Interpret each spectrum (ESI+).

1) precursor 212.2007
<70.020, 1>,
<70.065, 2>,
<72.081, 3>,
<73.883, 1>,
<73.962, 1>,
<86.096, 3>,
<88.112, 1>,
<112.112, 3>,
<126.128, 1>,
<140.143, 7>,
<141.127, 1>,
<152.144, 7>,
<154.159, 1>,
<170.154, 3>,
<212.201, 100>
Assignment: Composition C13H26NO+; not identified further. Retention 13.7 min. CE 21.
Assigned peaks: m/z 70.065 C4H8N+ | m/z 72.081 C4H10N+ | m/z 86.096 C5H12N+ | m/z 88.112 C5H14N+ | m/z 112.112 C7H14N+ | m/z 126.128 C8H16N+ (C5H10O lost) | m/z 140.143 C9H18N+ (C4H8O lost) | m/z 141.127 C9H17O+ (C4H9N lost) | m/z 152.144 C10H18N+ (C3H8O lost) | m/z 154.159 C10H20N+ (C3H6O lost) | m/z 170.154 C10H20NO+ (C3H6 lost) | m/z 212.201 precursor

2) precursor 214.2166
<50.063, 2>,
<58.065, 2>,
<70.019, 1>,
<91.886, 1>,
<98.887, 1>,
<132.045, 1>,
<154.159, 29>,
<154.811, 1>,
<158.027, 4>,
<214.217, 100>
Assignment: Ion C13H28NO+, likely [M+H]+ of C13H27NO; structure open. Retention 13.7 min. CE 21.
Assigned peaks: m/z 58.065 C3H8N+ | m/z 154.159 C10H20N+ (C3H8O lost) | m/z 214.217 precursor

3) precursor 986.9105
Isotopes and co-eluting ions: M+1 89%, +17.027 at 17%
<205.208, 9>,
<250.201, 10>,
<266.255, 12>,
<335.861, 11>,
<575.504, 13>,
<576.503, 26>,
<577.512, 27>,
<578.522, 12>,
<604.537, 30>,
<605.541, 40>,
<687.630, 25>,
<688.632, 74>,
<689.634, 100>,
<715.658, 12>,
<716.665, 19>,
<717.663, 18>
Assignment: Level 3: TG 60:3 | C63H116O6 | [M+NH4]+. Retention 13.6 min. CE 21.
Assigned peaks: m/z 250.201 C12H28NO4+ | m/z 575.504 C37H67O4+ | m/z 687.630 C45H83O4+ | m/z 715.658 C47H87O4+ | m/z 717.663 C46H87NO4+•

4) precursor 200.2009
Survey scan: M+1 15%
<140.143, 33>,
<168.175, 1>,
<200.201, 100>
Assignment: Ion C12H26NO+, likely [M+H]+ of C12H25NO; structure open. Retention 13.7 min. CE 21.
Assigned peaks: m/z 140.143 C9H18N+ (C3H8O lost) | m/z 200.201 precursor

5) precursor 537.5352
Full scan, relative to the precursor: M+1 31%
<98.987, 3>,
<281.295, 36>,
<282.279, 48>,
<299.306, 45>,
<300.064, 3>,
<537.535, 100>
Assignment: Composition C34H69N2O2+; not identified further. Likely class: Fatty Acyls. Retention 13.7 min. CE 21.
Assigned peaks: m/z 281.295 C18H37N2+ | m/z 282.279 C18H36NO+ | m/z 299.306 C18H39N2O+ | m/z 537.535 precursor

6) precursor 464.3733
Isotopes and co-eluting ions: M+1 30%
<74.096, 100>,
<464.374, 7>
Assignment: Tentative composition C28H50NO4+. Retention 13.8 min. CE 21.
Assigned peaks: m/z 74.096 C4H12N+ | m/z 464.374 precursor

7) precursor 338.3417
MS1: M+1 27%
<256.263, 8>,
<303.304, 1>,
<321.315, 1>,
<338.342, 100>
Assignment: Composition C22H44NO+; not identified further. Retention 13.6 min. CE 21.
Assigned peaks: m/z 256.263 C16H34NO+ (C6H10 lost) | m/z 303.304 C22H39+ (H2O + NH3 lost) | m/z 321.315 C22H41O+ (NH3 lost) | m/z 338.342 precursor
Ranked candidates for C22H43NO [M+H]+: N-cyclohexylhexadecanamide, CCCCCCCCCCCCCCCC(=O)NC1CCCCC1: 0.14 | something else: 0.86

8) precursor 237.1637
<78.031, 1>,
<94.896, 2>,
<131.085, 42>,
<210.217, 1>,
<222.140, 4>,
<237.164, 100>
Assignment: Composition C18H21+; not identified further. Retention 13.6 min. CE 21.
Assigned peaks: m/z 131.085 C10H11+ | m/z 237.164 precursor

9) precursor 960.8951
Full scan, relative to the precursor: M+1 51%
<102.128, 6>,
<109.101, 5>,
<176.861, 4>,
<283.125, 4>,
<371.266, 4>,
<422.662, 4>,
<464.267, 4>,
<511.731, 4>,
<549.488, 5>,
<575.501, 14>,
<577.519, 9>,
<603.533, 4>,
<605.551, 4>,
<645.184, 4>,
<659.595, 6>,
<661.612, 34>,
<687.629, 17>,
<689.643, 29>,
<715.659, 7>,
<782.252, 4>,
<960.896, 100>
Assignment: Composition C61H118NO6+; not identified further. Retention 13.6 min. CE 21.
Assigned peaks: m/z 109.101 C8H13+ | m/z 549.488 C35H65O4+ | m/z 577.519 C37H69O4+ | m/z 603.533 C39H71O4+ | m/z 605.551 C39H73O4+ | m/z 661.612 C43H81O4+ | m/z 687.629 C45H83O4+ | m/z 689.643 C45H85O4+ | m/z 715.659 C47H87O4+ | m/z 960.896 precursor

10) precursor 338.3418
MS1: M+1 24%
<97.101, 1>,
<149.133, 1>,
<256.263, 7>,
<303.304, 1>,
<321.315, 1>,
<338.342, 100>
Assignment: Composition C22H44NO+; not identified further. Retention 13.8 min. CE 21.
Assigned peaks: m/z 97.101 C7H13+ | m/z 149.133 C11H17+ | m/z 256.263 C16H34NO+ (C6H10 lost) | m/z 303.304 C22H39+ (H2O + NH3 lost) | m/z 321.315 C22H41O+ (NH3 lost) | m/z 338.342 precursor

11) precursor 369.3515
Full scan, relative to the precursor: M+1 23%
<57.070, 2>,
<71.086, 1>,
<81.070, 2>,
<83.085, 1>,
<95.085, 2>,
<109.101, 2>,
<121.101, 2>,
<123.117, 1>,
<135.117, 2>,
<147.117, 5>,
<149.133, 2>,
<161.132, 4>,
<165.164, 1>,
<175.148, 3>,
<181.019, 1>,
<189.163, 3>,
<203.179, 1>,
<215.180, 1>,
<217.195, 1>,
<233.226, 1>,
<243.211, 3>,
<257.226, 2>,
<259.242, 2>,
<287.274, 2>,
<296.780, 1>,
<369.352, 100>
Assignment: Composition C27H45+; not identified further. Possibly formed in the source. Retention 13.6 min. CE 21.
Assigned peaks: m/z 57.070 C4H9+ | m/z 71.086 C5H11+ | m/z 81.070 C6H9+ | m/z 83.085 C6H11+ | m/z 95.085 C7H11+ | m/z 109.101 C8H13+ | m/z 121.101 C9H13+ | m/z 123.117 C9H15+ | m/z 135.117 C10H15+ | m/z 147.117 C11H15+ | m/z 149.133 C11H17+ | m/z 161.132 C12H17+ | m/z 165.164 C12H21+ | m/z 175.148 C13H19+ | m/z 189.163 C14H21+ | m/z 203.179 C15H23+ | m/z 215.180 C16H23+ | m/z 217.195 C16H25+ | m/z 233.226 C17H29+ | m/z 243.211 C18H27+ | m/z 257.226 C19H29+ | m/z 259.242 C19H31+ | m/z 287.274 C21H35+ (C6H10 lost) | m/z 369.352 precursor

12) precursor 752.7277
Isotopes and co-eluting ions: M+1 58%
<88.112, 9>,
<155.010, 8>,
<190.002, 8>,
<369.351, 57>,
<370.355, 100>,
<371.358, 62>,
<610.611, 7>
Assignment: CE 24:1, C51H90O2, [M+NH4]+; cholesteryl ester by its class-specific fragments. Retention 13.7 min. CE 21.
Assigned peaks: m/z 88.112 C5H14N+ | m/z 369.351 C27H45+

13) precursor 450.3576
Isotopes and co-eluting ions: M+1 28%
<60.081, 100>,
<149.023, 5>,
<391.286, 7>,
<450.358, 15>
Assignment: Composition C27H48NO4+; not identified further. Retention 13.7 min. CE 21.
Assigned peaks: m/z 60.081 C3H10N+ | m/z 149.023 C8H5O3+ | m/z 450.358 precursor

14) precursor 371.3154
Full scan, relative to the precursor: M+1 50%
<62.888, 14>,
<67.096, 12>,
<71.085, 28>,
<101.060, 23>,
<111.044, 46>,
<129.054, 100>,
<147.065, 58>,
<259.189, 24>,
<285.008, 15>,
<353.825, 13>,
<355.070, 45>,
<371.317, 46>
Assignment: Tentative: Di(2-ethylhexyl) adipate (C22H42O4, [M+H]+), CCCCC(CC)COC(=O)CCCCC(=O)OCC(CC)CCCC, or a close isomer. Retention 13.8 min. CE 21.
Assigned peaks: m/z 71.085 C5H11+ | m/z 101.060 C5H9O2+ | m/z 111.044 C6H7O2+ | m/z 129.054 C6H9O3+ | m/z 147.065 C6H11O4+ | m/z 371.317 precursor

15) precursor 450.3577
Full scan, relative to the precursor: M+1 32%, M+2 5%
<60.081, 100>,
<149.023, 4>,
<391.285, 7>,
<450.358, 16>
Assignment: Composition C27H48NO4+; not identified further. Retention 13.6 min. CE 21.
Assigned peaks: m/z 60.081 C3H10N+ | m/z 391.285 C24H39O4+ (C3H9N lost) | m/z 450.358 precursor

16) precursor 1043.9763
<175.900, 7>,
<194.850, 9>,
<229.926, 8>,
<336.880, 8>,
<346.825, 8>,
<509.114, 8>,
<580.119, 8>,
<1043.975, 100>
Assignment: Unassigned. Retention 13.6 min. CE 21.

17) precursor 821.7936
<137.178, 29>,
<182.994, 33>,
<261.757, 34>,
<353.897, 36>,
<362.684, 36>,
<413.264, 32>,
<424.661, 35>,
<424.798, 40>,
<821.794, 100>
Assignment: Unknown. Retention 13.7 min. CE 21.

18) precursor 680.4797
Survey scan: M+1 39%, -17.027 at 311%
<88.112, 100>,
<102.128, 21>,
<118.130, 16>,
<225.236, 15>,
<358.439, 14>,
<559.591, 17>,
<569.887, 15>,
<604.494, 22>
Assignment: Composition C42H67NO4P+; not identified further. Another ion of the same compound would help confirm this. Retention 13.7 min. CE 21.

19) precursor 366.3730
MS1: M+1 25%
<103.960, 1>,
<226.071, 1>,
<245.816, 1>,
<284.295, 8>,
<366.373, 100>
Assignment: Composition C24H48NO+; not identified further. Retention 13.6 min. CE 21.
Assigned peaks: m/z 284.295 C18H38NO+ (C6H10 lost) | m/z 366.373 precursor

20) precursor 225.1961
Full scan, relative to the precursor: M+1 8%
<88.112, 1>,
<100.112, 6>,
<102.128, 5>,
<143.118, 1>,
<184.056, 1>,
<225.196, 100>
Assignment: Best structure, with high confidence: Dicyclohexylurea, O=C(NC1CCCCC1)NC1CCCCC1 (C13H24N2O, [M+H]+). Retention 13.7 min. CE 21.
Assigned peaks: m/z 88.112 C5H14N+ | m/z 100.112 C6H14N+ | m/z 102.128 C6H16N+ | m/z 143.118 C7H15N2O+ (C6H10 lost) | m/z 225.196 precursor
Ranked candidates for C13H24N2O [M+H]+: Dicyclohexylurea, O=C(NC1CCCCC1)NC1CCCCC1: 0.92 | something else: 0.08

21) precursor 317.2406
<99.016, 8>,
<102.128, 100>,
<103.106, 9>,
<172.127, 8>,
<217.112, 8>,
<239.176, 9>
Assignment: Unknown. Retention 13.7 min. CE 21.

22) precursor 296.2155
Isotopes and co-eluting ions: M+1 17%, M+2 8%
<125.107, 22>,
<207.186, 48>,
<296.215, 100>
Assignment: Level 4: C16H29N3S | [M+H]+. Retention 13.6 min. CE 21.
Assigned peaks: m/z 125.107 C7H13N2+ | m/z 207.186 C13H23N2+ (C3H7NS lost) | m/z 296.215 precursor

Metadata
Organism: Homo sapiens; human cytomegalovirus
Mass spectrometer: Thermo Orbitrap Exploris 240
Time: 72 hours post infection
Method: positive mode, reversed phase C18
Dose: 100 ug/mL
Treatment: HCMV infection with phosphonoacetic acid
Material: cultured primary fibroblast cells
Strain: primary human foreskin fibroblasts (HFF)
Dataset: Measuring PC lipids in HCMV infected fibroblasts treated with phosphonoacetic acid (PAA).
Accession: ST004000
